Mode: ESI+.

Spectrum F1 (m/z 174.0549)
69.070:2 122.019:6 128.049:4 146.060:100[C9H8NO+ loss of CO] 147.064:6 148.977:2 150.014:10 151.937:3 156.102:25 174.055:58[C10H8NO2+ precursor]
Call: Likely formula C10H7NO2 ([M+H]+, ion C10H8NO2+). Estimated probability 0.99. It comes off at 65 s.
Ranked candidates for C10H7NO2 [M+H]+: 2-quinolinecarboxylic acid, O=C(O)c1ccc2ccccc2n1 (38%) | none of these (62%)

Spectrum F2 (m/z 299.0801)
61.011:85[C2H5S+] 70.065:6 75.027:54[C3H7S+] 97.028:62[C5H5O2+] 103.021:8[C4H7OS+] 116.070:6 137.046:13[C5H5N4O+ from *n1cnc2c(=O)nc[nH]c21] 145.032:75[C6H9O2S+] 148.150:6 163.042:100[C6H11O3S+ from *C1OC(CSC)C(O)C1O] 232.109:6
Call: [M+H]+, C11H14N4O4S, OC1C(O)C(CSC)OC1n1cnc2c(=O)nc[nH]c21, 5'-Methylthioinosine [level 2]. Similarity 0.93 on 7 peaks. It comes off at 68 s.

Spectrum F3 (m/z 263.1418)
56.050:34[C3H6N+] 61.011:5[C2H5S+] 70.065:3 86.097:12[C5H12N+] 94.041:3 104.053:100[C4H10NS+] 109.969:3 149.096:5[C10H13O+] 215.140:6 263.143:5[C11H23N2O3S+ precursor]
Call: Likely formula C11H22N2O3S ([M+H]+, ion C11H23N2O3S+). Class: Carboxylic acids and derivatives. Estimated probability 0.98. It comes off at 89 s.
Ranked candidates for C11H22N2O3S [M+H]+: methionylisoleucine, CCC(C)C(NC(=O)C(N)CCSC)C(=O)O (30%) | Met-Leu, CSCCC(N)C(=O)NC(CC(C)C)C(=O)O (17%) | none of these (53%)

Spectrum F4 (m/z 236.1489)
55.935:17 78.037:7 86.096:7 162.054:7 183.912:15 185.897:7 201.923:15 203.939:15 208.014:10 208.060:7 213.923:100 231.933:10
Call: Not annotated. It comes off at 91 s.

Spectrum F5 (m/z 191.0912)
69.034:13[C4H5O+] 87.044:100[C4H7O2+] 88.047:3 105.055:19[C4H9O3+ loss of C4H6O2] 116.966:3 139.982:7 162.055:4 163.058:3 167.977:8
Call: Likely formula C8H14O5 ([M+H]+, ion C8H15O5+). Estimated probability 0.96. It comes off at 93 s.
Ranked candidates for C8H14O5 [M+H]+: CC(O)CC(=O)OC(C)CC(=O)O (26%) | none of these (74%)

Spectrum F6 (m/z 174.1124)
53.940:3 60.045:3 69.034:42[C4H5O+] 69.070:6[C5H9+] 87.044:12[C4H7O2+ loss of C4H9NO] 95.085:6[C7H11+ loss of CH5NO3] 97.065:4[C6H9O+ loss of C2H7NO2] 99.003:6 109.895:2 110.060:3 110.097:3 122.019:35 126.091:4[C7H12NO+ loss of CH4O2] 126.955:12 132.004:5 133.950:10 138.091:6[C8H12NO+ loss of 2 H2O] 139.076:3 144.966:13 146.059:6 148.977:6 149.941:3 149.960:3 150.014:61 151.937:15 151.960:4 156.102:100[C8H14NO2+ loss of H2O] 174.113:5[C8H16NO3+ precursor]
Call: Ion formula C8H16NO3+; adduct and structure open. Estimated probability 0.98. It comes off at 94 s.

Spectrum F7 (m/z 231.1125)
54.979:4 72.081:28[C4H10N+] 84.960:5 86.097:18 103.946:4 144.081:100[C10H10N+ loss of C3H5NO2] 146.096:25[C10H12N+ loss of C3H3NO2] 158.097:10[C11H12N+ loss of C2H3NO2] 185.108:16[C12H13N2+ loss of CH2O2] 185.824:5 202.085:7 231.114:19[C13H15N2O2+ precursor]
Call: Likely formula C13H14N2O2 ([M+H]+, ion C13H15N2O2+). Estimated probability 0.92. It comes off at 97 s.

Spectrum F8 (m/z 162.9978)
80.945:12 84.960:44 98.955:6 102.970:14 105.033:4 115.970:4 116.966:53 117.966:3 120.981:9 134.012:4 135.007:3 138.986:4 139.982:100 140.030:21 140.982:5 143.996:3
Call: Not annotated. It comes off at 105 s.

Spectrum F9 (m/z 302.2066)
55.055:3 70.065:4[C4H8N+] 72.081:73[C4H10N+] 86.096:15[C5H12N+] 132.102:11[C6H14NO2+] 143.118:100[C7H15N2O+] 171.113:23[C8H15N2O2+] 296.283:3
Call: Likely formula C14H27N3O4 ([M+H]+, ion C14H28N3O4+). Estimated probability 0.99. It comes off at 116 s.
Ranked candidates for C14H27N3O4 [M+H]+: Ala-Val-Ile, CCC(C)C(NC(=O)C(NC(=O)C(C)N)C(C)C)C(=O)O (18%) | Ala-Val-Leu, CC(C)CC(NC(=O)C(NC(=O)C(C)N)C(C)C)C(=O)O (12%) | none of these (70%)

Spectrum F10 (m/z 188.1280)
55.055:2 69.070:9[C5H9+] 81.070:2 83.086:8[C6H11+] 84.081:5[C5H10N+] 86.097:8[C5H12N+] 88.022:5 95.085:14[C7H11+ loss of C2H7NO3] 96.044:6[C5H6NO+ loss of C4H12O2] 96.081:4[C6H10N+ loss of C3H8O3] 97.065:6[C6H9O+ loss of C3H9NO2] 110.060:21[C6H8NO+ loss of C3H10O2] 110.096:47[C7H12N+ loss of C2H6O3] 123.080:5[C8H11O+ loss of CH7NO2] 126.092:2 129.102:6 138.091:100[C8H12NO+ loss of CH6O2] 140.107:11[C8H14NO+ loss of CH4O2] 156.102:55[C8H14NO2+ loss of CH4O] 170.118:60[C9H16NO2+ loss of H2O]
Call: Likely formula C9H17NO3 ([M+H]+, ion C9H18NO3+). Estimated probability 0.98. It comes off at 121 s.

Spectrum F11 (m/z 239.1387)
57.018:5 83.086:5[C6H11+] 135.091:6[C8H11N2+] 175.123:33[C11H15N2+ loss of CH2O2 + H2O] 180.869:5 221.128:100[C12H17N2O2+ loss of H2O] 239.140:28[C12H19N2O3+ precursor]
Call: Likely formula C12H18N2O3 ([M+H]+, ion C12H19N2O3+). Estimated probability 0.86. It comes off at 124 s.
Ranked candidates for C12H18N2O3 [M+H]+: CN1CCN=C1C1C=C(CO)CC(C(=O)O)C1 (17%) | none of these (83%)

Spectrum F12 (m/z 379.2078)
52.925:3 61.991:3 63.975:3 70.065:5[C4H8N+] 72.081:31[C4H10N+] 84.081:5[C5H10N+] 86.096:20[C5H12N+] 114.091:100[C6H12NO+] 150.092:5[C9H12NO+] 217.154:9[C10H21N2O3+] 259.165:49[C12H23N2O4+] 260.166:5 295.164:4[C15H23N2O4+ loss of CH8O4]
Call: Likely formula C16H30N2O8 ([M+H]+, ion C16H31N2O8+). Estimated probability 0.97. It comes off at 125 s.

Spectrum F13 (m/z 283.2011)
69.070:3[C5H9+] 79.913:3 84.081:4[C5H10N+] 101.060:5[C5H9O2+] 133.085:3 183.113:13[C9H15N2O2+] 183.150:5[C10H19N2O+] 283.201:100[C15H27N2O3+ precursor]
Call: Ion formula probably C15H27N2O3+. Estimated probability 0.57. It comes off at 125 s.

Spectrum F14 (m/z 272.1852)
52.013:3 56.965:3 58.066:88[C3H8N+] 72.081:4[C4H10N+] 81.070:6[C6H9+] 84.081:15[C5H10N+] 84.960:14 86.097:5[C5H12N+] 115.039:7[C5H7O3+] 123.117:24[C9H15+] 140.143:8[C9H18N+] 156.044:3 192.910:17 210.921:14 212.096:4 220.906:6 248.900:6 266.909:5 272.185:100[C14H26NO4+ precursor]
Call: Likely formula C14H25NO4 ([M+H]+, ion C14H26NO4+). Estimated probability 0.99. It comes off at 128 s.
Ranked candidates for C14H25NO4 [M+H]+: COC(=O)CCC(=O)OC1CC(C)(C)NC(C)(C)C1 (30%) | CC1(C)CC(OC(=O)CCCC(=O)O)CC(C)(C)N1 (28%) | CC(CC(=O)OC1CC(C)(C)NC(C)(C)C1)C(=O)O (4%) | none of these (38%)

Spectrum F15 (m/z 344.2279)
70.065:5 72.081:33 76.109:4 84.081:5 86.096:22 89.060:100[C4H9O2+] 129.102:6 133.086:64[C6H13O3+] 149.016:5 163.075:6[C10H11O2+] 164.904:4 177.112:21[C8H17O4+] 214.119:7 327.201:33[C14H31O8+ loss of NH3]
Call: Ion formula C14H34NO8+; adduct and structure open. Class: Organooxygen compounds. Estimated probability 1.00. It comes off at 130 s.

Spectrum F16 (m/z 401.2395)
70.065:9[C4H8N+] 72.081:22[C4H10N+] 100.076:100[C5H10NO+] 116.071:59[C5H10NO2+] 141.102:3 159.113:61[C7H15N2O2+] 169.097:6[C8H13N2O2+] 186.123:24[C8H16N3O2+] 187.107:12[C8H15N2O3+] 199.144:7[C10H19N2O2+] 215.139:9[C10H19N2O3+] 258.181:53[C12H24N3O3+] 259.184:3 286.147:2 286.176:29[C13H24N3O4+] 342.203:2 401.238:13[C18H33N4O6+ precursor]
Call: Likely formula C18H32N4O6 ([M+H]+, ion C18H33N4O6+). Class: Carboxylic acids and derivatives. Estimated probability 0.98. It comes off at 136 s.

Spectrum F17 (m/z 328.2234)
51.034:3 59.963:5 70.065:62[C4H8N+] 72.081:18[C4H10N+] 76.111:3 85.049:3 86.096:7[C5H12N+] 98.874:4 116.070:6[C5H10NO2+] 119.048:4[C8H7O+] 120.080:9[C8H10N+] 129.102:5[C6H13N2O+] 136.076:100[C8H10NO+] 146.104:3 166.085:4 169.134:38[C9H17N2O+] 197.129:18[C10H17N2O2+] 206.080:4 215.139:6[C10H19N2O3+] 265.160:4 271.315:4 328.222:7[C16H30N3O4+ precursor]
Call: Likely formula C16H29N3O4 ([M+H]+, ion C16H30N3O4+). Estimated probability 0.96. It comes off at 139 s.
Ranked candidates for C16H29N3O4 [M+H]+: Pro-Val-Ile, CCC(C)C(NC(=O)C(NC(=O)C1CCCN1)C(C)C)C(=O)O (8%) | Diprotin B, CC(C)CC(NC(=O)C1CCCN1C(=O)C(N)C(C)C)C(=O)O (5%) | none of these (87%)

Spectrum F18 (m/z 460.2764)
72.081:3 84.045:8[C4H6NO+] 86.097:98[C5H12N+] 87.055:2 101.071:3 130.050:42[C5H8NO3+] 147.076:100[C5H11N2O3+] 148.080:2 163.076:3 173.128:82[C8H17N2O2+] 201.123:55[C9H17N2O3+] 243.134:8[C11H19N2O4+] 260.160:54[C11H22N3O4+] 269.185:2 314.207:10[C15H28N3O4+]
Call: Likely formula C20H37N5O7 ([M+H]+, ion C20H38N5O7+). Estimated probability 1.00. It comes off at 141 s.

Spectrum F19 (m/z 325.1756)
55.055:2 70.065:2 72.081:2 84.081:41[C5H10N+] 101.060:9[C5H9O2+] 112.076:66[C6H10NO+] 130.086:100[C6H12NO2+] 140.071:50[C7H10NO2+] 141.074:2 181.097:29[C9H13N2O2+] 182.101:3 289.155:3 307.165:15[C16H23N2O4+ loss of H2O] 325.175:27[C16H25N2O5+ precursor]
Call: Ion formula probably C16H25N2O5+. Estimated probability 0.63. It comes off at 143 s.

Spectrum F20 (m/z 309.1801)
56.980:2 72.081:4[C4H10N+] 83.085:3[C6H11+] 84.081:4[C5H10N+] 86.096:12[C5H12N+] 114.091:7[C6H12NO+] 126.914:2 130.085:3 131.118:7[C6H15N2O+] 182.119:4[C10H16NO2+] 209.128:28[C11H17N2O2+] 237.252:3 264.044:3 292.154:6[C16H22NO4+ loss of NH3] 309.180:100[C16H25N2O4+ precursor]
Call: Likely formula C16H24N2O4 ([M+H]+, ion C16H25N2O4+). Estimated probability 0.76. It comes off at 149 s.

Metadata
Sample origin: Rattus norvegicus
Acquired on: maXis
Study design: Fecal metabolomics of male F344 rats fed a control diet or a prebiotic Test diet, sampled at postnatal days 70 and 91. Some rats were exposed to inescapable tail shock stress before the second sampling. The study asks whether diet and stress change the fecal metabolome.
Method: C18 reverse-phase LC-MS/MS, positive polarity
Material: feces
Project: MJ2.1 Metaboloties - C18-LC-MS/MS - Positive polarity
